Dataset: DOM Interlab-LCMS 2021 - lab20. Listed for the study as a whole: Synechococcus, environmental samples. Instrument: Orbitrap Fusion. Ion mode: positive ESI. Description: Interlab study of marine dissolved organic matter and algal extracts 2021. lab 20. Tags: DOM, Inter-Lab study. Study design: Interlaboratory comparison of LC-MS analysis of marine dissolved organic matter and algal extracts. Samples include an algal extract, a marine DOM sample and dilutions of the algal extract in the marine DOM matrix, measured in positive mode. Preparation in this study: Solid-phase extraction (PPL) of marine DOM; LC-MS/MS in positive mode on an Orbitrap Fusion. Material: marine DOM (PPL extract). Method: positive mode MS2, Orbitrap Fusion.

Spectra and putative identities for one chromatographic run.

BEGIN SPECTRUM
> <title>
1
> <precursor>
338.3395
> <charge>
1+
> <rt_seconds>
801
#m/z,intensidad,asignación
121.1002,90,C9H13+
123.1158,56,C9H15+
125.0951,55,
128.1060,73,C7H14NO+
135.1156,146,C10H15+
139.1103,56,C9H15O+
142.1214,48,C8H16NO+
149.1313,128,C11H17+
153.1262,51,C10H17O+
163.1468,87,C12H19+
198.1833,48,C12H24NO+
303.3019,239,C22H39+ loss of H2O + NH3
321.3125,337,C22H41O+ loss of NH3
338.3388,999,precursor
END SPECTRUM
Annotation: C22H43NO, seen as [M+H]+: FA 22:1 amide.

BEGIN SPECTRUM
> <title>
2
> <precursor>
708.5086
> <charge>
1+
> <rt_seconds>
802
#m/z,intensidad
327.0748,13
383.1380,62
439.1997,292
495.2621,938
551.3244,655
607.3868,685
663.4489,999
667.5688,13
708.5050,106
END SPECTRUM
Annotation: No annotation.

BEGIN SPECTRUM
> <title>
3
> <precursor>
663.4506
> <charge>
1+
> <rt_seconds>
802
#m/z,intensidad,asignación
136.0608,14,
148.0262,12,
148.0374,25,
148.0430,12,
327.0754,29,
383.1375,131,C22H24O4P+
439.2000,408,C26H32O4P+
495.2622,999,C30H40O4P+
551.3247,599,C34H48O4P+
607.3869,500,C38H56O4P+ loss of C4H8
663.4521,441,precursor
END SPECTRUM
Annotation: Tris(2,4-di-tert-butylphenyl)phosphate, C42H63O4P, [M+H]+, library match (level 2). SMILES CC(C)(C)c1ccc(OP(=O)(Oc2ccc(C(C)(C)C)cc2C(C)(C)C)Oc2ccc(C(C)(C)C)cc2C(C)(C)C)c(C(C)(C)C)c1 Possibly an in-source product of 2.

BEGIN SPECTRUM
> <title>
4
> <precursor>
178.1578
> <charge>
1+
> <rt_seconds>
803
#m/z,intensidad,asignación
120.0798,18,C8H10N+ loss of C4H10
133.1001,130,C10H13+ loss of C2H7N
134.0953,25,C9H12N+ loss of C3H8
136.1111,13,C9H14N+ loss of C3H6
148.1109,8,C10H14N+ loss of C2H6
149.1187,36,C10H15N+•
162.1263,118,C11H16N+ loss of CH4
163.1341,17,C11H17N+•
176.1419,62,
178.1575,999,precursor
END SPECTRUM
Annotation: Ion C12H20N+, likely [M+H]+ of C12H19N; structure open.
Possible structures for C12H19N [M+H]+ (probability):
- 0.30 2,6-Diisopropylaniline, CC(C)c1cccc(C(C)C)c1N
- 0.70 not listed

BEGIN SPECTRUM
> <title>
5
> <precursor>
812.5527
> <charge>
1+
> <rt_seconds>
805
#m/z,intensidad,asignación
123.1157,12,
150.1263,22,
190.9996,18,
239.2348,90,C16H31O+
257.2452,27,
313.2711,999,C19H37O3+
331.2803,17,
465.2482,44,C22H41O8S+
539.2844,145,C25H47O10S+
551.4995,460,C35H67O4+
END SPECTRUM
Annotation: Lipid: SQDG 16:0_16:0 (C41H78O12S, [M+NH4]+). Branching and the place of the chain on the backbone are not determined.

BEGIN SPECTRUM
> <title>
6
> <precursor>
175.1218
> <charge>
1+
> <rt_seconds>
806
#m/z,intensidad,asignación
133.0749,10,
145.0748,9,
146.0826,320,C9H10N2+•
147.0905,18,C9H11N2+ loss of C2H4
159.0903,36,C10H11N2+ loss of CH4
160.0981,103,C10H12N2+•
175.1215,999,precursor
END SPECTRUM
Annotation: Ion C11H15N2+, likely [M+H]+ of C11H14N2; structure open.
Possible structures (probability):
- 0.19 6-methyl-2-propyl-1H-benzimidazole, CCCc1nc2ccc(C)cc2[nH]1 as [M+H]+
- 0.03 1-ethyl-2,3-dimethylbenzimidazol-3-ium, CCn1c(C)[n+](C)c2ccccc21 as [M]+
- 0.78 not listed

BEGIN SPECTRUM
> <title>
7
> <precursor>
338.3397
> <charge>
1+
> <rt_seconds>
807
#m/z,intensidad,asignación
121.1002,110,C9H13+
123.1159,50,C9H15+
128.1059,77,C7H14NO+
135.1157,164,C10H15+
139.1105,57,C9H15O+
142.1217,53,C8H16NO+
149.1312,123,C11H17+
156.1367,44,C9H18NO+
163.1468,82,C12H19+
170.1524,43,C10H20NO+
177.1624,53,C13H21+
303.3022,310,C22H39+ loss of H2O + NH3
321.3124,427,C22H41O+ loss of NH3
338.3389,999,precursor
END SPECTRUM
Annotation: [M+H]+ of FA 22:1 amide, C22H43NO; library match, given at the level the spectrum supports.

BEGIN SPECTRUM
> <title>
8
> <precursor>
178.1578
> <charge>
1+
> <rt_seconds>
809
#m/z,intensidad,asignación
120.0799,19,C8H10N+ loss of C4H10
133.1001,126,C10H13+ loss of C2H7N
134.0954,27,C9H12N+ loss of C3H8
136.1110,15,C9H14N+ loss of C3H6
148.1110,7,C10H14N+ loss of C2H6
149.1187,35,C10H15N+•
162.1264,118,C11H16N+ loss of CH4
163.1342,19,C11H17N+•
176.1420,70,
178.1575,999,precursor
END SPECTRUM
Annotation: Ion C12H20N+, likely [M+H]+ of C12H19N; structure open.
Possible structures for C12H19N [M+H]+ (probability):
- 0.30 2,6-Diisopropylaniline, CC(C)c1cccc(C(C)C)c1N
- 0.70 not listed

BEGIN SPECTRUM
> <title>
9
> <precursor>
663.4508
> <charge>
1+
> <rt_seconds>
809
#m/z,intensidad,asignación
327.0750,35,
383.1374,128,C22H24O4P+
439.2000,468,C26H32O4P+
487.9815,18,
490.5826,18,
491.6837,17,
495.2195,26,
495.2621,999,C30H40O4P+
523.5624,17,
551.3247,559,C34H48O4P+
595.3697,17,
596.0122,18,
607.3867,593,C38H56O4P+ loss of C4H8
663.4550,659,precursor
END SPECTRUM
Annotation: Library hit: Tris(2,4-di-tert-butylphenyl)phosphate; C42H63O4P; [M+H]+; CC(C)(C)c1ccc(OP(=O)(Oc2ccc(C(C)(C)C)cc2C(C)(C)C)Oc2ccc(C(C)(C)C)cc2C(C)(C)C)c(C(C)(C)C)c1.

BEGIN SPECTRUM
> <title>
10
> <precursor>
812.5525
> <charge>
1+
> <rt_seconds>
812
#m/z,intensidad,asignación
123.1156,14,
190.9991,22,
239.2348,93,C16H31O+
257.2452,32,
313.2711,999,C19H37O3+
331.2815,14,
465.2479,55,C22H41O8S+
539.2847,150,C25H47O10S+
551.4994,476,C35H67O4+
663.5312,11,
END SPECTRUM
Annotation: Level 3: SQDG 16:0_16:0 | C41H78O12S | [M+NH4]+.

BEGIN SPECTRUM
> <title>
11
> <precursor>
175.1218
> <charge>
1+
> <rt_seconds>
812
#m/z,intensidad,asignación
133.0750,10,
145.0745,6,
146.0826,320,C9H10N2+•
147.0905,19,C9H11N2+ loss of C2H4
159.0903,36,C10H11N2+ loss of CH4
160.0981,102,C10H12N2+•
175.1215,999,precursor
END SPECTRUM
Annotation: Ion C11H15N2+, likely [M+H]+ of C11H14N2; structure open.
Possible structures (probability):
- 0.19 6-methyl-2-propyl-1H-benzimidazole, CCCc1nc2ccc(C)cc2[nH]1 as [M+H]+
- 0.03 1-ethyl-2,3-dimethylbenzimidazol-3-ium, CCn1c(C)[n+](C)c2ccccc21 as [M]+
- 0.78 not listed

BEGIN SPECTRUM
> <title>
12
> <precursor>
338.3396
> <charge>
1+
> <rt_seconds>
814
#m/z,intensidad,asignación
121.1002,82,C9H13+
123.1157,60,C9H15+
125.0950,52,
128.1061,59,C7H14NO+
135.1157,160,C10H15+
139.1103,44,C9H15O+
142.1210,42,C8H16NO+
149.1312,106,C11H17+
156.1365,40,C9H18NO+
163.1467,97,C12H19+
177.1624,45,C13H21+
303.3021,275,C22H39+ loss of H2O + NH3
321.3124,331,C22H41O+ loss of NH3
338.3389,999,precursor
END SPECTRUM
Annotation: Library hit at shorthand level: FA 22:1 amide | C22H43NO | [M+H]+.

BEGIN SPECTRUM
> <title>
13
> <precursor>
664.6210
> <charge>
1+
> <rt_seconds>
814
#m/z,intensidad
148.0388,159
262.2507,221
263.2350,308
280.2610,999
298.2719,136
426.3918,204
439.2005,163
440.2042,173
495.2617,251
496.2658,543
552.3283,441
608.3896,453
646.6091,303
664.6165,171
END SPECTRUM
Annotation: No annotation.

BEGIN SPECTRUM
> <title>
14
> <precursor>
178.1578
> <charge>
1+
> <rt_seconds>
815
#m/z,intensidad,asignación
120.0798,20,C8H10N+ loss of C4H10
133.1001,134,C10H13+ loss of C2H7N
134.0954,27,C9H12N+ loss of C3H8
136.1110,14,C9H14N+ loss of C3H6
148.1110,7,C10H14N+ loss of C2H6
149.1187,36,C10H15N+•
162.1264,111,C11H16N+ loss of CH4
163.1342,17,C11H17N+•
176.1420,68,
178.1575,999,precursor
END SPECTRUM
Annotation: Ion C12H20N+, likely [M+H]+ of C12H19N; structure open.
Possible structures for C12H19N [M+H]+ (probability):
- 0.30 2,6-Diisopropylaniline, CC(C)c1cccc(C(C)C)c1N
- 0.70 not listed

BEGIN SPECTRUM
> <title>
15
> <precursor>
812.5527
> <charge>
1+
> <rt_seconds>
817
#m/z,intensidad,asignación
190.9990,16,
239.2348,85,C16H31O+
257.2452,27,
313.2711,999,C19H37O3+
331.2816,15,
465.2483,54,C22H41O8S+
539.2846,151,C25H47O10S+
551.4995,493,C35H67O4+
663.5307,29,
END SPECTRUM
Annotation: Level 3: SQDG 16:0_16:0 | C41H78O12S | [M+NH4]+.

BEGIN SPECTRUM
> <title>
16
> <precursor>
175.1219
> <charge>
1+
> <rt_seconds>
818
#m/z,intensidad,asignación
133.0748,10,
145.0750,7,
146.0826,347,C9H10N2+•
147.0905,19,C9H11N2+ loss of C2H4
159.0903,32,C10H11N2+ loss of CH4
160.0981,101,C10H12N2+•
175.1215,999,precursor
END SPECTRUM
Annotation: Ion C11H15N2+, likely [M+H]+ of C11H14N2; structure open.
Possible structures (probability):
- 0.19 6-methyl-2-propyl-1H-benzimidazole, CCCc1nc2ccc(C)cc2[nH]1 as [M+H]+
- 0.03 1-ethyl-2,3-dimethylbenzimidazol-3-ium, CCn1c(C)[n+](C)c2ccccc21 as [M]+
- 0.78 not listed

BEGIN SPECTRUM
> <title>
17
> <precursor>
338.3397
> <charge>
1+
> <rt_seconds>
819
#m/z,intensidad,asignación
121.1003,87,C9H13+
123.1157,56,C9H15+
125.0951,55,
128.1060,77,C7H14NO+
135.1157,171,C10H15+
139.1106,64,C9H15O+
142.1215,55,C8H16NO+
149.1313,124,C11H17+
163.1468,68,C12H19+
177.1624,56,C13H21+
226.2139,44,C14H28NO+
303.3021,269,C22H39+ loss of H2O + NH3
321.3125,378,C22H41O+ loss of NH3
338.3390,999,precursor
END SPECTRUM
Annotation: Lipid FA 22:1 amide (C22H43NO, [M+H]+), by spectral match. The chain is known only by its carbons and double bonds.

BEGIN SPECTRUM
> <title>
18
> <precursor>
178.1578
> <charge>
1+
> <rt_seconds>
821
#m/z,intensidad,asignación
120.0799,21,C8H10N+ loss of C4H10
133.1001,143,C10H13+ loss of C2H7N
134.0954,21,C9H12N+ loss of C3H8
136.1110,16,C9H14N+ loss of C3H6
148.1108,7,C10H14N+ loss of C2H6
149.1187,22,C10H15N+•
162.1264,132,C11H16N+ loss of CH4
163.1342,11,
176.1420,78,
178.1575,999,precursor
END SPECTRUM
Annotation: Ion C12H20N+, likely [M+H]+ of C12H19N; structure open.
Possible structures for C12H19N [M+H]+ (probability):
- 0.31 2,6-Diisopropylaniline, CC(C)c1cccc(C(C)C)c1N
- 0.69 not listed

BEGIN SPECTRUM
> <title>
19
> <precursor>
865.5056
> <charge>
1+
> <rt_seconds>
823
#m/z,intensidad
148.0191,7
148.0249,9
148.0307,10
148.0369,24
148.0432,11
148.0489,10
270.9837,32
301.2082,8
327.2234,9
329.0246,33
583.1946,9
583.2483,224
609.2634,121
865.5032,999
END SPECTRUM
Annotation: No confident match or formula.

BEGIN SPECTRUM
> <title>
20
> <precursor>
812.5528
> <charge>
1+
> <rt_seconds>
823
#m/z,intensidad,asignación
123.1159,16,
190.9995,18,
239.2350,81,C16H31O+
257.2451,30,
313.2711,999,C19H37O3+
331.2815,14,
465.2484,41,C22H41O8S+
539.2847,150,C25H47O10S+
551.4993,448,C35H67O4+
663.5309,21,
END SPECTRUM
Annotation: Level 3: SQDG 16:0_16:0 | C41H78O12S | [M+NH4]+. Branching and the place of the chain on the backbone are not determined.

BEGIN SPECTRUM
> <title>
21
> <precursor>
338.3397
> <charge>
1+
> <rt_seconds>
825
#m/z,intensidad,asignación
121.1002,99,C9H13+
123.1159,53,C9H15+
128.1060,83,C7H14NO+
135.1158,199,C10H15+
139.1105,63,C9H15O+
142.1214,43,C8H16NO+
149.1312,128,C11H17+
153.1260,45,C10H17O+
163.1469,75,C12H19+
177.1624,53,C13H21+
226.2146,43,C14H28NO+
303.3022,290,C22H39+ loss of H2O + NH3
321.3127,405,C22H41O+ loss of NH3
338.3391,999,precursor
END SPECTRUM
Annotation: Lipid FA 22:1 amide (C22H43NO, [M+H]+), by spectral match.

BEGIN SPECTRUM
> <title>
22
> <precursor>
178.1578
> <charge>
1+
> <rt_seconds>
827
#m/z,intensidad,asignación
120.0799,25,C8H10N+ loss of C4H10
133.1001,170,C10H13+ loss of C2H7N
134.0954,17,C9H12N+ loss of C3H8
136.1110,19,C9H14N+ loss of C3H6
148.1109,9,C10H14N+ loss of C2H6
149.1188,7,
160.1106,5,
162.1264,158,C11H16N+ loss of CH4
176.1420,91,
178.1575,999,precursor
END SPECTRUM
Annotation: Ion C12H20N+, likely [M+H]+ of C12H19N; structure open.
Possible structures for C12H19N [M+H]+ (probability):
- 0.31 2,6-Diisopropylaniline, CC(C)c1cccc(C(C)C)c1N
- 0.69 not listed

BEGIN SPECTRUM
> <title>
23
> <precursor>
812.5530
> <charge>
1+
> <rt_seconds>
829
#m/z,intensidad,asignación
123.1158,13,
190.9991,21,
209.0095,10,
239.2348,83,C16H31O+
257.2453,29,
313.2711,999,C19H37O3+
331.2812,15,
465.2480,46,C22H41O8S+
539.2849,151,C25H47O10S+
551.4995,484,C35H67O4+
663.5300,11,
END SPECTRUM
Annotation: Fragments are those of a sulfoquinovosyldiacylglycerol. Mass fits SQDG 16:0_16:0, C41H78O12S, as [M+NH4]+. Branching and the place of the chain on the backbone are not determined.

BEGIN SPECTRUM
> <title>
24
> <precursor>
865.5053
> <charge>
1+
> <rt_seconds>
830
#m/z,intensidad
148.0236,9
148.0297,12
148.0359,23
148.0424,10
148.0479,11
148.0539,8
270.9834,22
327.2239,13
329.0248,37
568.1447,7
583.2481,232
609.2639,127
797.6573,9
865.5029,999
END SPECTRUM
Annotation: Not annotated.

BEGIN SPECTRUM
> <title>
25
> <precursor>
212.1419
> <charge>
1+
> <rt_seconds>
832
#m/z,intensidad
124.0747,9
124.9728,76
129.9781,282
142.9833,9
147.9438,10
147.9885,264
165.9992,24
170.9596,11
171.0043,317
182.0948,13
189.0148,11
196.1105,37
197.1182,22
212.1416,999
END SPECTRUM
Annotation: No confident match or formula.

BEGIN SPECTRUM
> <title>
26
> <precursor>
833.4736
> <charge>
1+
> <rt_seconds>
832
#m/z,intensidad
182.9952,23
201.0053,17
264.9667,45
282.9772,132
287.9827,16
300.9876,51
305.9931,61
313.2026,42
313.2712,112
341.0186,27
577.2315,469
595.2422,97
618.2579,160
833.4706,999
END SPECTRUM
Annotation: Unassigned.

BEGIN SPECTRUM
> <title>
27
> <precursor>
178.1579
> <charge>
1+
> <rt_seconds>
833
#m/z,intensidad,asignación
120.0799,31,C8H10N+ loss of C4H10
133.1001,178,C10H13+ loss of C2H7N
134.0954,17,C9H12N+ loss of C3H8
136.1110,19,C9H14N+ loss of C3H6
137.0779,12,
146.0956,5,
148.1109,10,C10H14N+ loss of C2H6
160.1107,6,
162.1264,163,C11H16N+ loss of CH4
176.1420,91,
178.1575,999,precursor
END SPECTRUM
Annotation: Ion C12H20N+, likely [M+H]+ of C12H19N; structure open.
Possible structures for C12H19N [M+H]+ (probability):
- 0.31 2,6-Diisopropylaniline, CC(C)c1cccc(C(C)C)c1N
- 0.69 not listed

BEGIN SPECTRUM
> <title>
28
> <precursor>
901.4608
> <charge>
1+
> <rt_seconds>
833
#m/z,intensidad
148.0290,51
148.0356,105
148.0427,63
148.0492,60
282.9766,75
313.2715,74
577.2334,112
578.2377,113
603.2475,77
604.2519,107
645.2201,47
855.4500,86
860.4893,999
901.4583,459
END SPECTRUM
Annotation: Unassigned.

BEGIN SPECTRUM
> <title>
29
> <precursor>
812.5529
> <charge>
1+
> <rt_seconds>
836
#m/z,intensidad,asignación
190.9990,14,
239.2350,94,C16H31O+
257.2457,25,
298.2727,11,
313.2712,999,C19H37O3+
331.2819,18,
465.2484,40,
539.2849,160,C25H47O10S+
551.4996,448,C35H67O4+
END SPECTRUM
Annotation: sulfoquinovosyldiacylglycerol; SQDG 16:0_16:0; C41H78O12S; [M+NH4]+.

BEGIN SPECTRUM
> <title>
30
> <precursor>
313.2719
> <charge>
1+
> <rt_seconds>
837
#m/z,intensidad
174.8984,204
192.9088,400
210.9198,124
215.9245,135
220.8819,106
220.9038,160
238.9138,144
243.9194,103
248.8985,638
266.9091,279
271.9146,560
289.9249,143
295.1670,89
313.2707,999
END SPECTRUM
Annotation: Unknown.

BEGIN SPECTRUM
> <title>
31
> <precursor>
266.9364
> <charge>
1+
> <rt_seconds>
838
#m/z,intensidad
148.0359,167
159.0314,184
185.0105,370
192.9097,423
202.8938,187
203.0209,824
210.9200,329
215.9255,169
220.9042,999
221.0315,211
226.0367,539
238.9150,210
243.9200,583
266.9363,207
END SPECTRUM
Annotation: No annotation.

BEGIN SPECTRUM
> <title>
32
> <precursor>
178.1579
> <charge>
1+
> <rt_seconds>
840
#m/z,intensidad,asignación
120.0799,28,C8H10N+ loss of C4H10
133.1001,182,C10H13+ loss of C2H7N
134.0953,16,C9H12N+ loss of C3H8
136.1110,20,C9H14N+ loss of C3H6
137.0778,11,
148.1110,9,C10H14N+ loss of C2H6
162.1263,159,C11H16N+ loss of CH4
176.1419,97,
178.1575,999,precursor
END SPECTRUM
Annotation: Ion C12H20N+, likely [M+H]+ of C12H19N; structure open.
Possible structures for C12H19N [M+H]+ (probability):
- 0.31 2,6-Diisopropylaniline, CC(C)c1cccc(C(C)C)c1N
- 0.69 not listed

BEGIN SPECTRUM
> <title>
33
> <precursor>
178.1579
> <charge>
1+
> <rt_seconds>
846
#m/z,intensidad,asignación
120.0798,30,C8H10N+ loss of C4H10
133.1001,183,C10H13+ loss of C2H7N
134.0953,16,C9H12N+ loss of C3H8
136.1110,20,C9H14N+ loss of C3H6
137.0779,9,
148.1110,10,C10H14N+ loss of C2H6
160.1107,5,
162.1263,169,C11H16N+ loss of CH4
176.1419,98,
178.1575,999,precursor
END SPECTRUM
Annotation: Ion C12H20N+, likely [M+H]+ of C12H19N; structure open.
Possible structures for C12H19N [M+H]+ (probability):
- 0.31 2,6-Diisopropylaniline, CC(C)c1cccc(C(C)C)c1N
- 0.69 not listed
